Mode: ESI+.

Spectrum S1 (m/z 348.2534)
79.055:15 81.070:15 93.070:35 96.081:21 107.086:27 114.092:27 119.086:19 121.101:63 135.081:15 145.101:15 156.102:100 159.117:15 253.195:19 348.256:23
Composition C21H34NO3+; not identified further. Estimated probability 1.00. Observed at 10.7 min.
Peaks:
  79.055 C6H7+
  81.070 C6H9+
  93.070 C7H9+
  96.081 C6H10N+
  107.086 C8H11+
  114.092 C6H12NO+
  119.086 C9H11+
  135.081 C9H11O+
  156.102 C8H14NO2+
  253.195 C19H25+
  348.256 C21H34NO3+ precursor

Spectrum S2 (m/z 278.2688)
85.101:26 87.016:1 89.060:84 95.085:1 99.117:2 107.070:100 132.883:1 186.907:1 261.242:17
Ion C15H36NO3+, likely [M+NH4]+ of C15H32O3; structure open. Likely class: Organooxygen compounds. Estimated probability 0.97. Observed at 10.7 min.
Possible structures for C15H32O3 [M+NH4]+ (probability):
  2-(2-undecoxyethoxy)ethanol, CCCCCCCCCCCOCCOCCO 40%
  2-[2-(9-methyldecoxy)ethoxy]ethanol, CC(C)CCCCCCCCOCCOCCO 5%
  something else 55%
Peaks:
  85.101 C6H13+
  107.070 C4H11O3+
  261.242 C15H33O3+

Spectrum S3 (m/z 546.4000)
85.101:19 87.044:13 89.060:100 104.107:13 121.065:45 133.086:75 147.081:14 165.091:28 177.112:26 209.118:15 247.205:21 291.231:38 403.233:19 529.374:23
Composition C29H56NO8+; not identified further. Likely class: Benzene and substituted derivatives. Estimated probability 1.00. Observed at 10.7 min.
Peaks:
  85.101 C6H13+
  87.044 C4H7O2+
  121.065 C8H9O+
  147.081 C10H11O+
  165.091 C10H13O2+
  209.118 C12H17O3+
  247.205 C17H27O+
  291.231 C19H31O2+
  403.233 C20H35O8+
  529.374 C29H53O8+

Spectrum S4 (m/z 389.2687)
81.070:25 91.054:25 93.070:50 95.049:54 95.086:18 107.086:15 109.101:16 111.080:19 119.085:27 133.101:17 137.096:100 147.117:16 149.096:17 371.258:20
Composition C24H37O4+; not identified further. Estimated probability 1.00. Observed at 10.9 min.
Peaks:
  81.070 C6H9+
  91.054 C7H7+
  93.070 C7H9+
  95.049 C6H7O+
  95.086 C7H11+
  107.086 C8H11+
  109.101 C8H13+
  111.080 C7H11O+
  119.085 C9H11+
  137.096 C9H13O+
  147.117 C11H15+
  149.096 C10H13O+
  371.258 C24H35O3+

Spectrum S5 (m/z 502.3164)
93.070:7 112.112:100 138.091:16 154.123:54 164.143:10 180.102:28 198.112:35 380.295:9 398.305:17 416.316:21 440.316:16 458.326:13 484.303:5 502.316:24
Composition C29H44NO6+; not identified further. Estimated probability 0.97. Observed at 11.0 min.
Peaks:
  93.070 C7H9+
  112.112 C7H14N+
  138.091 C8H12NO+
  154.123 C9H16NO+
  164.143 C11H18N+
  180.102 C10H14NO2+
  198.112 C10H16NO3+
  380.295 C26H38NO+
  398.305 C26H40NO2+
  416.316 C26H42NO3+
  440.316 C28H42NO3+
  458.326 C28H44NO4+
  502.316 C29H44NO6+ precursor

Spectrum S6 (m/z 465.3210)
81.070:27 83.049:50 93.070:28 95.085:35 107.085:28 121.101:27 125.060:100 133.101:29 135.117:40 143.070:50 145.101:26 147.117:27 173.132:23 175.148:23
Composition C27H45O6+; not identified further. Estimated probability 1.00. Observed at 11.0 min.
Peaks:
  81.070 C6H9+
  83.049 C5H7O+
  93.070 C7H9+
  95.085 C7H11+
  107.085 C8H11+
  125.060 C7H9O2+
  135.117 C10H15+
  143.070 C7H11O3+
  147.117 C11H15+
  173.132 C13H17+
  175.148 C13H19+

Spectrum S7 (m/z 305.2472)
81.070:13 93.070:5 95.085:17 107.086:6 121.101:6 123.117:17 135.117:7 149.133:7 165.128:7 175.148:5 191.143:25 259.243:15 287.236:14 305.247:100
Ion C20H33O2+, likely [M+H]+ of C20H32O2; structure open. Estimated probability 0.92. Observed at 11.1 min.
Peaks:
  81.070 C6H9+
  93.070 C7H9+
  95.085 C7H11+
  107.086 C8H11+
  123.117 C9H15+
  135.117 C10H15+
  149.133 C11H17+
  165.128 C11H17O+
  175.148 C13H19+
  191.143 C13H19O+
  259.243 C19H31+
  287.236 C20H31O+
  305.247 C20H33O2+ precursor

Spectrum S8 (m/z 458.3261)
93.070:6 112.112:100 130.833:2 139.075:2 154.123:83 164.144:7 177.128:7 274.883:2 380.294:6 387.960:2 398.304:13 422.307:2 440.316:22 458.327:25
Composition C28H44NO4+; not identified further. Estimated probability 0.99. Observed at 11.1 min.
Peaks:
  93.070 C7H9+
  112.112 C7H14N+
  154.123 C9H16NO+
  164.144 C11H18N+
  177.128 C12H17O+
  380.294 C26H38NO+
  398.304 C26H40NO2+
  440.316 C28H42NO3+
  458.327 C28H44NO4+ precursor

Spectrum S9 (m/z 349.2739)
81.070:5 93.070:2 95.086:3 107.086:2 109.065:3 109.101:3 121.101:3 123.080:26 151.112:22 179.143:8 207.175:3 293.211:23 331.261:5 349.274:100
Ion C22H37O3+, likely [M+H]+ of C22H36O3; structure open. Estimated probability 0.78. Observed at 11.2 min.
Possible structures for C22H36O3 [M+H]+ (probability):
  CCCC=Cc1oc(CCCCCCCCCCC(=O)O)c(C)c1C 22%
  CCCc1oc(C=CCCCCCCCCCCC(=O)O)c(C)c1C (in silico) 8%
  13-(5-pentylfuran-2-yl)tridec-8-enoic acid, CCCCCc1ccc(CCCCC=CCCCCCCC(=O)O)o1 6%
  20-(oxiren-2-yl)icosa-17,19-dienoic acid, O=C(O)CCCCCCCCCCCCCCCC=CC=CC1=CO1 3%
  something else 61%
Peaks:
  81.070 C6H9+
  93.070 C7H9+
  95.086 C7H11+
  107.086 C8H11+
  109.065 C7H9O+
  109.101 C8H13+
  123.080 C8H11O+
  151.112 C10H15O+
  179.143 C12H19O+
  207.175 C14H23O+
  293.211 C18H29O3+
  349.274 C22H37O3+ precursor

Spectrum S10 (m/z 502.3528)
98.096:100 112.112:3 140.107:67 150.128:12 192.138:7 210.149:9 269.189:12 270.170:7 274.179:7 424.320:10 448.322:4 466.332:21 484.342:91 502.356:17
Composition C30H48NO5+; not identified further. Estimated probability 0.98. Observed at 11.3 min.
Peaks:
  98.096 C6H12N+
  140.107 C8H14NO+
  150.128 C10H16N+
  192.138 C12H18NO+
  210.149 C12H20NO2+
  269.189 C19H25O+
  270.170 C14H24NO4+
  274.179 C17H24NO2+
  424.320 C28H42NO2+
  466.332 C30H44NO3+
  484.342 C30H46NO4+
  502.356 C30H48NO5+ precursor

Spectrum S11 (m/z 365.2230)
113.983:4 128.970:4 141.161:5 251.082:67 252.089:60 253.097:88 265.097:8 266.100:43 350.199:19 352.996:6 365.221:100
Ion C23H29N2O2+, likely [M+H]+ of C23H28N2O2; structure open. Likely class: Anthracenes. Estimated probability 0.97. Observed at 11.6 min.
Possible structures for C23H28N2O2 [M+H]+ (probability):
  1-(methylamino)-4-(octylamino)anthracene-9,10-dione, CCCCCCCCNc1ccc(NC)c2c1C(=O)c1ccccc1C2=O 47%
  1-(2-ethylhexylamino)-4-(methylamino)anthracene-9,10-dione, CCCCC(CC)CNc1ccc(NC)c2c1C(=O)c1ccccc1C2=O 18%
  something else 35%
Peaks:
  251.082 C15H11N2O2+
  252.089 C15H12N2O2+•
  253.097 C15H13N2O2+
  265.097 C16H13N2O2+
  350.199 C22H26N2O2+•
  365.221 C23H29N2O2+ precursor

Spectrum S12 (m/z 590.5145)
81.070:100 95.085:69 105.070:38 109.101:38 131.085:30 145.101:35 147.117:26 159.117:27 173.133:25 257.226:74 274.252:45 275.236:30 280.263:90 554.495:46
Composition C37H68NO4+; not identified further. Estimated probability 0.98. Observed at 12.2 min.
Peaks:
  81.070 C6H9+
  95.085 C7H11+
  105.070 C8H9+
  109.101 C8H13+
  131.085 C10H11+
  147.117 C11H15+
  173.133 C13H17+
  257.226 C19H29+
  274.252 C19H32N+
  275.236 C19H31O+
  280.263 C18H34NO+
  554.495 C37H64NO2+

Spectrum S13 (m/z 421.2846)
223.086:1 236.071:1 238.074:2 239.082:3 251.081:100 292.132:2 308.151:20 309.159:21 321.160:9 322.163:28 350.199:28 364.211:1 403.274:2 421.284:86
Ion C27H37N2O2+, likely [M+H]+ of C27H36N2O2; structure open. Likely class: Anthracenes. Estimated probability 0.99. Observed at 12.7 min.
Possible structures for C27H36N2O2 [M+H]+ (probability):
  1-(2-ethylhexylamino)-4-(pentylamino)anthracene-9,10-dione, CCCCCNc1ccc(NCC(CC)CCCC)c2c1C(=O)c1ccccc1C2=O 10%
  CCCCCCCCNc1ccc(NCCCCC)c2c1C(=O)c1ccccc1C2=O (in silico) 9%
  CCCCC(CC)CNc1ccc(NCCC(C)C)c2c1C(=O)c1ccccc1C2=O 9%
  something else 72%
Peaks:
  251.081 C15H11N2O2+
  308.151 C19H20N2O2+•
  309.159 C19H21N2O2+
  321.160 C20H21N2O2+
  350.199 C22H26N2O2+•
  421.284 C27H37N2O2+ precursor

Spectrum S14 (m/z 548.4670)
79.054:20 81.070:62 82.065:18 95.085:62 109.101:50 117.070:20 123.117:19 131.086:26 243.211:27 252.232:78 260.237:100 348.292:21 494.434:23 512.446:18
Composition C34H62NO4+; not identified further. Estimated probability 1.00. Observed at 12.8 min.
Peaks:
  79.054 C6H7+
  81.070 C6H9+
  82.065 C5H8N+
  95.085 C7H11+
  109.101 C8H13+
  117.070 C9H9+
  123.117 C9H15+
  131.086 C10H11+
  243.211 C18H27+
  252.232 C16H30NO+
  260.237 C18H30N+
  494.434 C34H56NO+
  512.446 C34H58NO2+

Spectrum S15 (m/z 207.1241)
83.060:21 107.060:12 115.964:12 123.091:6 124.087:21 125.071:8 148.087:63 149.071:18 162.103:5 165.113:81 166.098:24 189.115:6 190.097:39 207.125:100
Composition C10H15N4O+; not identified further. Estimated probability 0.99. Observed at 13.1 min.
Peaks:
  83.060 C4H7N2+
  107.060 C6H7N2+
  123.091 C7H11N2+
  124.087 C6H10N3+
  125.071 C6H9N2O+
  148.087 C8H10N3+
  149.071 C8H9N2O+
  162.103 C9H12N3+
  165.113 C8H13N4+
  166.098 C8H12N3O+
  190.097 C10H12N3O+
  207.125 C10H15N4O+ precursor

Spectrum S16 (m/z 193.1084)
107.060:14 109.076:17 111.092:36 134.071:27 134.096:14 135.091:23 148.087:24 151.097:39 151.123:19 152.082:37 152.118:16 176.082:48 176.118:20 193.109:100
Ion formula probably C9H13N4O+. Estimated probability 0.82. Observed at 13.1 min.
Peaks:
  107.060 C6H7N2+
  109.076 C6H9N2+
  111.092 C6H11N2+
  134.071 C7H8N3+
  135.091 C8H11N2+
  148.087 C8H10N3+
  151.097 C7H11N4+
  152.082 C7H10N3O+
  176.082 C9H10N3O+
  193.109 C9H13N4O+ precursor

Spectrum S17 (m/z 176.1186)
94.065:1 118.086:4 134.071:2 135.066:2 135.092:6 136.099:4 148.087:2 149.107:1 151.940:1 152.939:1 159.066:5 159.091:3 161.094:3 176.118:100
Composition C10H14N3+; not identified further. Estimated probability 0.95. Observed at 13.1 min.
Peaks:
  94.065 C6H8N+
  134.071 C7H8N3+
  135.092 C8H11N2+
  136.099 C8H12N2+•
  148.087 C8H10N3+
  149.107 C9H13N2+
  159.091 C10H11N2+
  161.094 C9H11N3+•
  176.118 C10H14N3+ precursor

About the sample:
Source given for the study: environmental samples
Acquired on: Q Exactive
Preparation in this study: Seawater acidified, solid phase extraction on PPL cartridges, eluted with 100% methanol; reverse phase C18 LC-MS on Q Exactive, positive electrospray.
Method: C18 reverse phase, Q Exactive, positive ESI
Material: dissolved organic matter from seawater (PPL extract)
Extract: solid phase extraction (PPL), methanol
Data set: Lab ETNP 2017 and 2018
Tags: DOM, marine metabolomes
